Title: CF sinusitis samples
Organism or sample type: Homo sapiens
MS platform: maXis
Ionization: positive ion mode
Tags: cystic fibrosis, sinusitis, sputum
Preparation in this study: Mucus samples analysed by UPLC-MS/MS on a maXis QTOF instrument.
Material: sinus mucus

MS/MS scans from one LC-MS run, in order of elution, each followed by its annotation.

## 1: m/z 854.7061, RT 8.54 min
strong (>30%): 184.073 [C9H12O4+•]
medium (5-30%): 852.685 367.201 144.088 146.126 607.378 185.075 769.462 312.206 794.471 588.767 98.105 372.740 669.473 216.133 177.117 593.349 582.880 311.194 498.894 646.774 115.112 [C7H15O+] 381.286 444.892 576.823 851.401 854.697 [C50H97NO7P+ precursor] 637.128
Identity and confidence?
ether phosphatidylcholine; PC O-42:3; C50H96NO7P; [M+H]+.

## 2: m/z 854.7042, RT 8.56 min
strong (>30%): 184.074 [C5H15NO4P+]
medium (5-30%): 185.074 230.001 203.176 605.555 [C39H73O4+] 133.087 720.333 226.958 852.694 447.919 217.129 367.231 451.777 566.454 [C30H65NO6P+] 158.084 694.691 [C48H88NO+] 170.890 506.376 680.746 207.995 698.757 [C49H96N+] 723.755 727.138 759.721 204.136 657.738 283.992 765.723
What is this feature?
Level 3: PC O-42:3 | C50H96NO7P | [M+H]+.

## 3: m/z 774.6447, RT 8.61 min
strong (>30%): 184.074 [C5H15NO4P+]
medium (5-30%): 185.078 257.846 268.177 774.637 [C44H89NO7P+ precursor] 774.649 [C44H89NO7P+ precursor] 512.787 147.000 107.090 172.105 625.402 115.070 221.127 386.247 [C20H37NO4P+] 622.395 103.073 552.825 593.562 694.974 772.599 173.130 557.270 502.340 298.026 440.382 531.202 588.825 705.243
What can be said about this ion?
ether phosphatidylcholine; PC O-36:1; C44H88NO7P; [M+H]+.

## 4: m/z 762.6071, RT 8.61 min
strong (>30%): 184.073 185.074
medium (5-30%): 294.187 [C20H24NO+] 191.140 133.090 319.702 314.217 140.093 143.101 151.084 255.124 [C13H19O5+] 173.114 177.109 553.012 211.092 495.969 159.145 145.129 542.828 348.246 420.886 424.913 489.316 741.337 542.277 760.591 263.760 296.942
Identity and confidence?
phosphatidylcholine; PC 34:0; C42H84NO8P; [M+H]+.

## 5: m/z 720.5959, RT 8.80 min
strong (>30%): 184.075 [C5H15NO4P+] 666.488
medium (5-30%): 542.492 577.528 720.590 [C40H83NO7P+ precursor] 649.368 238.143 429.904 202.116 688.954 398.868 578.506 361.283 338.203 [C19H31O3P+•] 520.525 558.793 717.487 186.120 227.124 458.780 185.077 497.312 307.194 [C18H27O4+] 470.867 551.356 578.547 630.809 133.089
Identity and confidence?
[M+H]+ of PC O-32:0, C40H82NO7P (rule-based lipid annotation).

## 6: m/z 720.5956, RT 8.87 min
strong (>30%): 720.594 [C40H83NO7P+ precursor] 184.074 [C5H15NO4P+] 577.510 576.517 [C33H71NO4P+] 717.462 198.132
medium (5-30%): 187.113 [C13H15O+] 353.970 185.079 145.088 221.142 [C13H19NO2+•] 124.076 [C7H10NO+] 611.731 441.820 142.024 180.109 227.157 474.306 129.091 [C7H13O2+] 131.107 [C7H15O2+] 626.463 133.088 161.114 226.957 215.132 [C14H17NO+•] 413.257 543.190 717.398
Identity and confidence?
Level 3: PC O-32:0 | C40H82NO7P | [M+H]+. Only the total of carbons and double bonds is known.

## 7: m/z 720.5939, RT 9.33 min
strong (>30%): 184.074 [C5H15NO4P+] 361.276 [C23H37O3+]
medium (5-30%): 226.953 158.097 [C11H12N+] 131.073 666.479 194.130 518.862 213.128 [C15H17O+] 186.071 382.349 [C27H44N+] 382.730 456.302 257.147 353.237 507.864 294.939 703.943 129.091 [C7H13O2+] 593.572 362.935 439.906 322.851 378.925 578.267 158.968 449.851 461.268
Annotation?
ether phosphatidylcholine; PC O-32:0; C40H82NO7P; [M+H]+. Sum composition; the individual chains are not resolved.

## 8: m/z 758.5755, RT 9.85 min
strong (>30%): 184.074 [C5H15NO4P+]
medium (5-30%): 352.898 158.965 226.954 185.079 758.580 [C42H81NO8P+ precursor] 637.073 472.994 336.929 556.838 213.113 [C11H17O4+] 276.162 [C16H22NO3+] 644.024 385.883 417.256 339.290 [C21H39O3+] 177.107 566.886 281.937 376.893 465.222 713.539 227.956 467.177 445.812 698.189 753.470 135.002
What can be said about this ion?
Lipid: PC 34:2 (C42H80NO8P, [M+H]+).

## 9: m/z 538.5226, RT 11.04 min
strong (>30%): 264.269 [C18H34N+] 265.271
medium (5-30%): 200.951 282.283 252.274 282.317 [C19H40N+] 536.611 129.988 158.967 492.550 266.282 535.293 256.260 253.266 239.237 [C16H31O+] 283.282 284.291 344.996
weak (<5%): 283.318 493.553 198.954 330.886 254.282 107.971 99.111 132.987 243.945 265.963
Identity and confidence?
Level 3: Cer 18:1;O2/16:0 | C34H67NO3 | [M+H]+. Double-bond positions are not determined.

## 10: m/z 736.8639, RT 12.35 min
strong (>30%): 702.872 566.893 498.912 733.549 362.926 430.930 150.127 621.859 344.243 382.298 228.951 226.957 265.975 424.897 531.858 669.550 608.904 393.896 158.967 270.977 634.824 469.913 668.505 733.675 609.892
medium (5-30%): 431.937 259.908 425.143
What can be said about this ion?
Unassigned.

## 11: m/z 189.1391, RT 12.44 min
strong (>30%): 134.098 [C9H12N+ (C3H5N lost)] 149.120 [C10H15N+•]
medium (5-30%): 159.095 175.136 173.104 146.092 135.103 174.119 160.114
weak (<5%): 148.108
Best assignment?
Ion formula C12H17N2+; adduct and structure open. Confidence 0.99.

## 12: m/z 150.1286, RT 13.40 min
strong (>30%): 135.104 [C9H13N+•] 134.097 [C9H12N+ (CH4 lost)]
medium (5-30%): 120.081 [C8H10N+ (C2H6 lost)] 150.128 [C10H16N+ precursor] 136.108
weak (<5%): 93.071 106.066 118.064 91.054 93.058 94.064 115.055 119.072 134.944 148.110
Identity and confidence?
Ion formula C10H16N+; adduct and structure open. Confidence 1.00.
